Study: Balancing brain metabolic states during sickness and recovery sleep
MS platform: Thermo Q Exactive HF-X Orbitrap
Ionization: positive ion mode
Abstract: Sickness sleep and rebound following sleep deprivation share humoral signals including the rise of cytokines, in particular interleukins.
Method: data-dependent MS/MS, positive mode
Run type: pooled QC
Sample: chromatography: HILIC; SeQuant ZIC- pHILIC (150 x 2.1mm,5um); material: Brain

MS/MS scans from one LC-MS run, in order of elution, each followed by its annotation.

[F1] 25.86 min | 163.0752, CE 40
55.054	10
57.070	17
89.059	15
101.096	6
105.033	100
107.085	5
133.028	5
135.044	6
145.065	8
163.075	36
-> Ion formula C10H11O2+; adduct and structure open. (p = 1.00).
Peak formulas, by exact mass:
55.054 = C4H7+
105.033 = C7H5O+
107.085 = C8H11+
133.028 = C8H5O2+
135.044 = C8H7O2+
145.065 = C10H9O+
163.075 = C10H11O2+ (precursor)
Ranked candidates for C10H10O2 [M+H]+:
Benzoylacetone, CC(=O)CC(=O)c1ccccc1, p=28%
Allyl benzoate, C=CCOC(=O)c1ccccc1, p=10%
not listed, p=62%

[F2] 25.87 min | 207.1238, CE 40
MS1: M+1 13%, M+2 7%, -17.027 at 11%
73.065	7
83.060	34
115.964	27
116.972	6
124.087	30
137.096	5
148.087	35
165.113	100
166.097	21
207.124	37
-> Ion formula C10H15N4O+; adduct and structure open. (p = 0.95).
Peak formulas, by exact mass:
73.065 = C4H9O+
83.060 = C4H7N2+
124.087 = C6H10N3+
148.087 = C8H10N3+
165.113 = C8H13N4+
166.097 = C8H12N3O+
207.124 = C10H15N4O+ (precursor)

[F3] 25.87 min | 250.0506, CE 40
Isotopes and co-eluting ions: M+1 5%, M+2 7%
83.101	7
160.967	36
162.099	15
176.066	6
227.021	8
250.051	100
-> Ion formula C7H17KNO4S+; adduct and structure open. This ion alone may not settle the call. (p = 0.91).
Peak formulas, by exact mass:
160.967 = C3H6KO3S+
250.051 = C7H17KNO4S+ (precursor)

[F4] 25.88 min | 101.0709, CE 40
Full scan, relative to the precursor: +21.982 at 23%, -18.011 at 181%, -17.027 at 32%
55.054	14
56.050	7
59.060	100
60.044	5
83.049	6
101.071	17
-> C4H9N2O+; most likely C4H8N2O as [M+H]+. No structure assigned. (p = 0.96).
Peak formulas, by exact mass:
56.050 = C3H6N+
59.060 = C2H7N2+
60.044 = C2H6NO+
101.071 = C4H9N2O+ (precursor)

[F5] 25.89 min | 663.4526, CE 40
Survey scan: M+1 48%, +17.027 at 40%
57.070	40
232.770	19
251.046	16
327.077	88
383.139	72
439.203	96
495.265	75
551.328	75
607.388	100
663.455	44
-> Not annotated.

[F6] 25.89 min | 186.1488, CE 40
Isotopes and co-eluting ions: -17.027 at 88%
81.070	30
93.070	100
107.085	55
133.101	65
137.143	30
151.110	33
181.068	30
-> Ion formula C10H20NO2+; adduct and structure open. (p = 1.00).
Peak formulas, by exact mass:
81.070 = C6H9+
93.070 = C7H9+
107.085 = C8H11+
133.101 = C10H13+

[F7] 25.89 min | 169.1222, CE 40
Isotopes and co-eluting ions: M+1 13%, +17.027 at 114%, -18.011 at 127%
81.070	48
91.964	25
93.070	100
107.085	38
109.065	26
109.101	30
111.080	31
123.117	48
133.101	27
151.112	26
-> C10H17O2+; most likely C10H16O2 as [M+H]+. No structure assigned. Likely class: Lactones. (p = 0.98).
Peak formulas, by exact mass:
81.070 = C6H9+
93.070 = C7H9+
107.085 = C8H11+
109.065 = C7H9O+
109.101 = C8H13+
111.080 = C7H11O+
123.117 = C9H15+
133.101 = C10H13+
151.112 = C10H15O+

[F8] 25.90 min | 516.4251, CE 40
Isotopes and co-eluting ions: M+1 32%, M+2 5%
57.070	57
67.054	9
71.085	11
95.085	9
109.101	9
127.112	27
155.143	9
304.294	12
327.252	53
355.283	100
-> C29H58NO6+; most likely C29H54O6 as [M+NH4]+. No structure assigned. Likely class: Glycerolipids. (p = 0.98).
Peak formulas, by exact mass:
57.070 = C4H9+
67.054 = C5H7+
71.085 = C5H11+
95.085 = C7H11+
109.101 = C8H13+
127.112 = C8H15O+
155.143 = C10H19O+
327.252 = C19H35O4+
355.283 = C21H39O4+

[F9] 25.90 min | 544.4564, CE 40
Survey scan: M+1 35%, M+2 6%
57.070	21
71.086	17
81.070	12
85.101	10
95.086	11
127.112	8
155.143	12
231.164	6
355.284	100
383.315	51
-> C31H62NO6+; most likely C31H58O6 as [M+NH4]+. No structure assigned. Likely class: Glycerolipids. (p = 0.99).
Peak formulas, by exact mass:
57.070 = C4H9+
71.086 = C5H11+
81.070 = C6H9+
85.101 = C6H13+
95.086 = C7H11+
127.112 = C8H15O+
155.143 = C10H19O+
355.284 = C21H39O4+
383.315 = C23H43O4+

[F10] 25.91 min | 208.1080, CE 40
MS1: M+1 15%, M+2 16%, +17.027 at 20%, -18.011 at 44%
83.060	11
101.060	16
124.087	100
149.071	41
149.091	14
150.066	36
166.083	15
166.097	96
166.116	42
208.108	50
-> Ion formula C10H14N3O2+; adduct and structure open. (p = 0.99).
Peak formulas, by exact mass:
83.060 = C4H7N2+
101.060 = C5H9O2+
124.087 = C6H10N3+
149.071 = C8H9N2O+
150.066 = C7H8N3O+
166.097 = C8H12N3O+
208.108 = C10H14N3O2+ (precursor)

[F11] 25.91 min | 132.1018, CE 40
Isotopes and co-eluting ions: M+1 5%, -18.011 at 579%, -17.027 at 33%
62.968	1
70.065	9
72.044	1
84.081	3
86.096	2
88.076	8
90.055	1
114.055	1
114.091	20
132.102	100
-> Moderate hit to 4-(2-Hydroxyethyl)morpholine, OCCN1CCOCC1; C6H13NO2 as [M+H]+. The formula is firmer than the structure.
Peak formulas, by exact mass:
70.065 = C4H8N+
84.081 = C5H10N+
86.096 = C5H12N+
88.076 = C4H10NO+
114.091 = C6H12NO+
132.102 = C6H14NO2+ (precursor)

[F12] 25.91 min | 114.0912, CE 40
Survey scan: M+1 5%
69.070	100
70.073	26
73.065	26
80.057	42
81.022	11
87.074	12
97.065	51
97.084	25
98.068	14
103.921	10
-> Ion formula C6H12NO+; adduct and structure open. (p = 1.00).
Peak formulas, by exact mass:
69.070 = C5H9+
73.065 = C4H9O+
97.065 = C6H9O+

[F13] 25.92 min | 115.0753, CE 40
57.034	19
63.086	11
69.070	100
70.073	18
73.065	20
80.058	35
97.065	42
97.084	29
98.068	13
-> C6H11O2+; most likely C6H10O2 as [M+H]+. No structure assigned. Likely class: Lactones. (p = 0.99).
Peak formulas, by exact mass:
57.034 = C3H5O+
69.070 = C5H9+
73.065 = C4H9O+
97.065 = C6H9O+
Ranked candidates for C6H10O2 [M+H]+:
Caprolactone, O=C1CCCCCO1, p=26%
Hexane-2,5-dione, CC(=O)CCC(C)=O, p=4%
Gamma-Caprolactone, CCC1CCC(=O)O1, p=4%
3,4-hexanedione, CCC(=O)C(=O)CC, p=4%
not listed, p=62%

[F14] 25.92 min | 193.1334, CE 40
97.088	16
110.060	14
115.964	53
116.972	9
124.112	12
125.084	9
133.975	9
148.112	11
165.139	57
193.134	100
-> Ion formula C11H17N2O+; adduct and structure open. (p = 0.94).
Peak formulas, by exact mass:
110.060 = C6H8NO+
124.112 = C8H14N+
148.112 = C10H14N+
165.139 = C10H17N2+
193.134 = C11H17N2O+ (precursor)

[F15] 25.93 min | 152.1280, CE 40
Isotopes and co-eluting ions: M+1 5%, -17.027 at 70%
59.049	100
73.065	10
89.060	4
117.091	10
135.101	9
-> C6H18NO3+; most likely C6H14O3 as [M+NH4]+. No structure assigned. Likely class: Organooxygen compounds. (p = 0.98).
Peak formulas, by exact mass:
59.049 = C3H7O+
73.065 = C4H9O+
117.091 = C6H13O2+
135.101 = C6H15O3+

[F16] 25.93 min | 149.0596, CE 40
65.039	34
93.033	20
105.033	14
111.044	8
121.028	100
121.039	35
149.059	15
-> Ion formula C9H9O2+; adduct and structure open. (p = 1.00).
Peak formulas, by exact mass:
65.039 = C5H5+
93.033 = C6H5O+
105.033 = C7H5O+
111.044 = C6H7O2+
121.028 = C7H5O2+
149.059 = C9H9O2+ (precursor)
Ranked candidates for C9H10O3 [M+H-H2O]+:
Ethyl salicylate, CCOC(=O)c1ccccc1O, p=20%
2-Ethoxybenzoic acid, CCOc1ccccc1C(=O)O, p=3%
not listed, p=77%

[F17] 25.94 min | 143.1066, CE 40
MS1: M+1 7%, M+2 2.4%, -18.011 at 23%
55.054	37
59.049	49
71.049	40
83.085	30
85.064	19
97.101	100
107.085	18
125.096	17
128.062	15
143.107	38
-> C8H15O2+; most likely C8H14O2 as [M+H]+. No structure assigned. (p = 0.73).
Peak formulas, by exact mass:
55.054 = C4H7+
59.049 = C3H7O+
71.049 = C4H7O+
83.085 = C6H11+
85.064 = C5H9O+
97.101 = C7H13+
107.085 = C8H11+
125.096 = C8H13O+
143.107 = C8H15O2+ (precursor)

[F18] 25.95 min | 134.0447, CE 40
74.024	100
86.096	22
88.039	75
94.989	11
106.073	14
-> [M+H]+ of C4H7NO4: Aspartic acid, NC(CC(=O)O)C(=O)O. Likely class: Carboxylic acids and derivatives. (p = 0.96).
Peak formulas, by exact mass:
74.024 = C2H4NO2+
88.039 = C3H6NO2+
Ranked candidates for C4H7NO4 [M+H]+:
Aspartic acid, NC(CC(=O)O)C(=O)O, p=96%
not listed, p=4%

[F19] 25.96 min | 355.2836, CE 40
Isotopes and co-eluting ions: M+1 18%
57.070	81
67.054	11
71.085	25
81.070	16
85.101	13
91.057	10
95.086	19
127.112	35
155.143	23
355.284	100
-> Ion formula C21H39O4+; adduct and structure open. May be an in-source fragment. (p = 0.98).
Peak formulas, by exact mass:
57.070 = C4H9+
67.054 = C5H7+
71.085 = C5H11+
81.070 = C6H9+
85.101 = C6H13+
95.086 = C7H11+
127.112 = C8H15O+
155.143 = C10H19O+
355.284 = C21H39O4+ (precursor)

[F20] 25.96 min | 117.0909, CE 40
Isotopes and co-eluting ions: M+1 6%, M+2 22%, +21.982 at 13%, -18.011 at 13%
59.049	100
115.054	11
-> Ion formula C6H13O2+; adduct and structure open. (p = 1.00).
Peak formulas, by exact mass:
59.049 = C3H7O+

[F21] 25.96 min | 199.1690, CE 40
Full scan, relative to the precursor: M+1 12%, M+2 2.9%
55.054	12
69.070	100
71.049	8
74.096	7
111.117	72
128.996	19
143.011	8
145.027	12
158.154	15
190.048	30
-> Ion formula C12H23O2+; adduct and structure open. (p = 1.00).
Peak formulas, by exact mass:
55.054 = C4H7+
69.070 = C5H9+
71.049 = C4H7O+
111.117 = C8H15+

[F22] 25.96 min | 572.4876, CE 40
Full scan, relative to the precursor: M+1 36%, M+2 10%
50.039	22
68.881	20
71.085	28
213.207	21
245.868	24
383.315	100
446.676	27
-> [M+NH4]+ of TG 30:0, C33H62O6 (rule-based lipid annotation). Sum composition; the individual chains are not resolved.
Peak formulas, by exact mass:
71.085 = C5H11+
383.315 = C23H43O4+

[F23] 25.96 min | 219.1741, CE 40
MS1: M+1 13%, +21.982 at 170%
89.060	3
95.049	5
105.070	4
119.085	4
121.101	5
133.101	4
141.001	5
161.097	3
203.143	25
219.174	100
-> Ion formula C15H23O+; adduct and structure open. (p = 1.00).
Peak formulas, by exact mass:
95.049 = C6H7O+
105.070 = C8H9+
119.085 = C9H11+
121.101 = C9H13+
133.101 = C10H13+
203.143 = C14H19O+
219.174 = C15H23O+ (precursor)
Ranked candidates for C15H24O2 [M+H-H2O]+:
3,5-Di-tert-butyl-4-hydroxybenzyl alcohol, CC(C)(C)c1cc(CO)cc(C(C)(C)C)c1O, p=30%
not listed, p=70%

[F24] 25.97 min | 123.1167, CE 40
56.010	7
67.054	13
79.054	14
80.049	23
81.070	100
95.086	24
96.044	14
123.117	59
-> Ion formula C9H15+; adduct and structure open. (p = 1.00).
Peak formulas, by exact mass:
67.054 = C5H7+
79.054 = C6H7+
81.070 = C6H9+
95.086 = C7H11+
123.117 = C9H15+ (precursor)

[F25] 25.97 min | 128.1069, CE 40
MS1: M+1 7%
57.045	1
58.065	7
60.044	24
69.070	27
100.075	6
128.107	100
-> Ion formula C7H14NO+; adduct and structure open. (p = 1.00).
Peak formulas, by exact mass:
58.065 = C3H8N+
60.044 = C2H6NO+
69.070 = C5H9+
100.075 = C5H10NO+
128.107 = C7H14NO+ (precursor)

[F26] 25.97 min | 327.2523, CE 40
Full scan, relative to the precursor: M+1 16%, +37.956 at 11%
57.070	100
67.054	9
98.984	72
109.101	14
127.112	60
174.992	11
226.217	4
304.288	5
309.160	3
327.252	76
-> Ion formula C19H35O4+; adduct and structure open. May be an in-source fragment. (p = 0.98).
Peak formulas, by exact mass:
57.070 = C4H9+
67.054 = C5H7+
109.101 = C8H13+
127.112 = C8H15O+
327.252 = C19H35O4+ (precursor)

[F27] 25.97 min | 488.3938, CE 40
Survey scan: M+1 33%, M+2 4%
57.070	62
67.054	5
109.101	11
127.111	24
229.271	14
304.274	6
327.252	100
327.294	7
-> Tentative composition C27H54NO6+.
Peak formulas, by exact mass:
57.070 = C4H9+
67.054 = C5H7+
109.101 = C8H13+
127.111 = C8H15O+
327.252 = C19H35O4+

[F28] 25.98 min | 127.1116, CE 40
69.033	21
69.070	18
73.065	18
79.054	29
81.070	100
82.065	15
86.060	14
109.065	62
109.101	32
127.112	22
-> Ion formula C8H15O+; adduct and structure open. May be an in-source fragment. (p = 1.00).
Peak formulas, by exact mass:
69.033 = C4H5O+
69.070 = C5H9+
73.065 = C4H9O+
79.054 = C6H7+
81.070 = C6H9+
109.101 = C8H13+
127.112 = C8H15O+ (precursor)

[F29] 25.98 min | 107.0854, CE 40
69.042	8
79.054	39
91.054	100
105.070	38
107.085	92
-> Ion formula C8H11+; adduct and structure open. (p = 1.00).
Peak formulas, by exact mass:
79.054 = C6H7+
91.054 = C7H7+
107.085 = C8H11+ (precursor)
Ranked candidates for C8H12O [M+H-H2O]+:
2,5-dimethylcyclohexa-2,4-dien-1-ol, CC1=CC=C(C)C(O)C1, p=7%
1,5-dimethylcyclohexa-2,4-dien-1-ol, CC1=CC=CC(C)(O)C1, p=6%
1,4-dimethylcyclohexa-2,4-dien-1-ol, CC1=CCC(C)(O)C=C1, p=5%
not listed, p=82%

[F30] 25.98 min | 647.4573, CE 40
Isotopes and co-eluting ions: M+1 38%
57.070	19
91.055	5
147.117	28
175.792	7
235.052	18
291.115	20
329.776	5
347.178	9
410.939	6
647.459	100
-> C42H64O3P+; most likely C42H63O3P as [M+H]+. No structure assigned. Likely class: Benzene and substituted derivatives. (p = 0.92).
Peak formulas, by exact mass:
57.070 = C4H9+
91.055 = C7H7+
147.117 = C11H15+
235.052 = C12H12O3P+
291.115 = C16H20O3P+
347.178 = C27H23+
647.459 = C42H64O3P+ (precursor)
Ranked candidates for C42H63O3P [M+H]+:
Irgafos 168, CC(C)(C)c1ccc(OP(Oc2ccc(C(C)(C)C)cc2C(C)(C)C)Oc2ccc(C(C)(C)C)cc2C(C)(C)C)c(C(C)(C)C)c1, p=30%
tris(3,5-ditert-butylphenyl) phosphite, CC(C)(C)c1cc(OP(Oc2cc(C(C)(C)C)cc(C(C)(C)C)c2)Oc2cc(C(C)(C)C)cc(C(C)(C)C)c2)cc(C(C)(C)C)c1, p=7%
not listed, p=63%

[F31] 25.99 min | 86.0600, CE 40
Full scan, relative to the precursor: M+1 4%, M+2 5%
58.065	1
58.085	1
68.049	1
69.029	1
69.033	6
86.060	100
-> Ion formula C4H8NO+; adduct and structure open. (p = 1.00).
Peak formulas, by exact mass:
58.065 = C3H8N+
68.049 = C4H6N+
69.033 = C4H5O+
86.060 = C4H8NO+ (precursor)

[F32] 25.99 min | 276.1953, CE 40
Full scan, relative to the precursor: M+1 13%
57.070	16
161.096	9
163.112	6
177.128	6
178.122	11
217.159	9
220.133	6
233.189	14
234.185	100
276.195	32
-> Ion formula C17H26NO2+; adduct and structure open. (p = 0.93).
Peak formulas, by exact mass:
57.070 = C4H9+
161.096 = C11H13O+
163.112 = C11H15O+
177.128 = C12H17O+
178.122 = C11H16NO+
217.159 = C15H21O+
220.133 = C13H18NO2+
233.189 = C16H25O+
234.185 = C15H24NO+
276.195 = C17H26NO2+ (precursor)
